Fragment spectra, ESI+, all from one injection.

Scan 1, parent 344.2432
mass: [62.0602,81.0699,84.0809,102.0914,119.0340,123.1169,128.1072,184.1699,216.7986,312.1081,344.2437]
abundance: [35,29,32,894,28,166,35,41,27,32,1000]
assignment: [null,null,null,"C5H12NO+",null,"C9H15+",null,"C11H22NO+",null,null,"C18H34NO5+ precursor"]
Annotation?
Likely formula C18H33NO5 ([M+H]+, ion C18H34NO5+). (p = 0.94). RT = 11.6 min.
Possible structures for C18H33NO5 [M+H]+ (probability): CCCOC(=O)CCC(=O)OC1CC(C)(C)N(CCO)C(C)(C)C1 (in silico), p=0.07 | CC(C)OC(=O)CCC(=O)OC1CC(C)(C)N(CCO)C(C)(C)C1 (in silico), p=0.04 | not listed, p=0.89

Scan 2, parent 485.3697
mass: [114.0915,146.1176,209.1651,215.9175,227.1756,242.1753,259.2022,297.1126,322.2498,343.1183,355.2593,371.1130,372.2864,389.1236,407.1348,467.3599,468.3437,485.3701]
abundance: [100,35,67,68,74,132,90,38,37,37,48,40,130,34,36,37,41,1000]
assignment: ["C6H12NO+","C7H16NO2+","C12H21N2O+",null,"C12H23N2O2+","C13H24NO3+","C13H27N2O3+",null,"C18H32N3O2+",null,"C19H35N2O4+",null,"C19H38N3O4+",null,null,"C25H47N4O4+ loss of H2O","C25H46N3O5+ loss of NH3","C25H49N4O5+ precursor"]
Best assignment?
Likely formula C25H48N4O5 ([M+H]+, ion C25H49N4O5+). (p = 0.97). RT = 11.7 min

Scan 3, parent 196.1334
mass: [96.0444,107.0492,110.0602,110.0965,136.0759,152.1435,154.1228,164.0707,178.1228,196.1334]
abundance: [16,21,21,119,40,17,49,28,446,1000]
assignment: [null,"C7H7O+ loss of C4H11NO","C6H8NO+ loss of C5H10O","C7H12N+ loss of C4H6O2","C8H10NO+ loss of C3H8O",null,"C9H16NO+ loss of C2H2O",null,"C11H16NO+ loss of H2O","C11H18NO2+ precursor"]
What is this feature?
Composition C11H18NO2+; not identified further. (p = 0.97). RT = 11.7 min

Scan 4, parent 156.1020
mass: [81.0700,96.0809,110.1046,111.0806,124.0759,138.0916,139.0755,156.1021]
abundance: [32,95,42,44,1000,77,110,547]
assignment: [null,"C6H10N+ loss of C2H4O2",null,"C7H11O+ loss of CH3NO","C7H10NO+ loss of CH4O","C8H12NO+ loss of H2O","C8H11O2+ loss of NH3","C8H14NO2+ precursor"]
Annotation?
Likely formula C8H13NO2 ([M+H]+, ion C8H14NO2+). (p = 0.83). RT = 11.7 min

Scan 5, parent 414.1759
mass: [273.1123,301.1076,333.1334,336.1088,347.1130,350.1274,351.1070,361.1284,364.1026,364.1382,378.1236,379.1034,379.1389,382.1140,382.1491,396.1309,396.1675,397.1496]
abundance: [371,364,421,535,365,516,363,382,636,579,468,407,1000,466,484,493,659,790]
assignment: ["C16H17O4+","C17H17O5+","C18H21O6+ loss of CH7NO3","C16H18NO7+ loss of C3H10O2","C18H19O7+ loss of CH9NO2",null,"C17H19O8+ loss of C2H9NO","C19H21O7+ loss of 2 H2O + NH3",null,null,null,null,"C19H23O8+ loss of H2O + NH3",null,"C18H24NO8+ loss of CH4O",null,null,"C19H25O9+ loss of NH3"]
Identity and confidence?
Composition C19H28NO9+; not identified further. (p = 0.92). RT = 11.7 min

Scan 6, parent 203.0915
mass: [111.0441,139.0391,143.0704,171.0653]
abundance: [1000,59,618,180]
assignment: ["C6H7O2+ loss of C3H8O3","C7H7O3+ loss of C2H8O2","C7H11O3+ loss of C2H4O2","C8H11O4+ loss of CH4O"]
Which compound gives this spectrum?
Likely formula C9H14O5 ([M+H]+, ion C9H15O5+). (p = 0.99). RT = 11.8 min.
Possible structures for C9H14O5 [M+H]+ (probability): dimethyl 4-oxoheptanedioate, COC(=O)CCC(=O)CCC(=O)OC, p=0.14 | not listed, p=0.86

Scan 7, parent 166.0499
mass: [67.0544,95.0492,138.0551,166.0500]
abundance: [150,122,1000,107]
assignment: ["C5H7+ loss of C3HNO3","C6H7O+ loss of C2HNO2","C7H8NO2+ loss of CO","C8H8NO3+ precursor"]
Annotation?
Composition C8H8NO3+; not identified further. (p = 0.99). RT = 11.8 min

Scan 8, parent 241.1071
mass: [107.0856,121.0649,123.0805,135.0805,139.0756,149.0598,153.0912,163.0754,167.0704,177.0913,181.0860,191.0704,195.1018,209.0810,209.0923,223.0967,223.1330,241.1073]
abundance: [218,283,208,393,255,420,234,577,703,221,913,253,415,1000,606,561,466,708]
assignment: ["C8H11+","C8H9O+","C8H11O+","C9H11O+","C8H11O2+","C9H9O2+ loss of C3H8O3","C9H13O2+ loss of C3H4O3","C10H11O2+ loss of C2H6O3","C9H11O3+ loss of C3H6O2","C11H13O2+ loss of CH2O2 + H2O","C10H13O3+ loss of C2H4O2","C11H11O3+ loss of CH6O2","C11H15O3+ loss of CH2O2","C11H13O4+ loss of CH4O",null,"C12H15O4+ loss of H2O",null,"C12H17O5+ precursor"]
Identity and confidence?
Likely formula C12H16O5 ([M+H]+, ion C12H17O5+). (p = 0.86). RT = 11.8 min

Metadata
Listed for the study as a whole: Synechococcus, environmental samples
Mass spectrometer: Q Exactive HF
Preparation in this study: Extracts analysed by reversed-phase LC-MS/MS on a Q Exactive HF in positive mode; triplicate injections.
Method: positive mode LC-MS/MS, Q Exactive HF
Dataset: DOM Interlab-LCMS 2021 - Lab24
Repository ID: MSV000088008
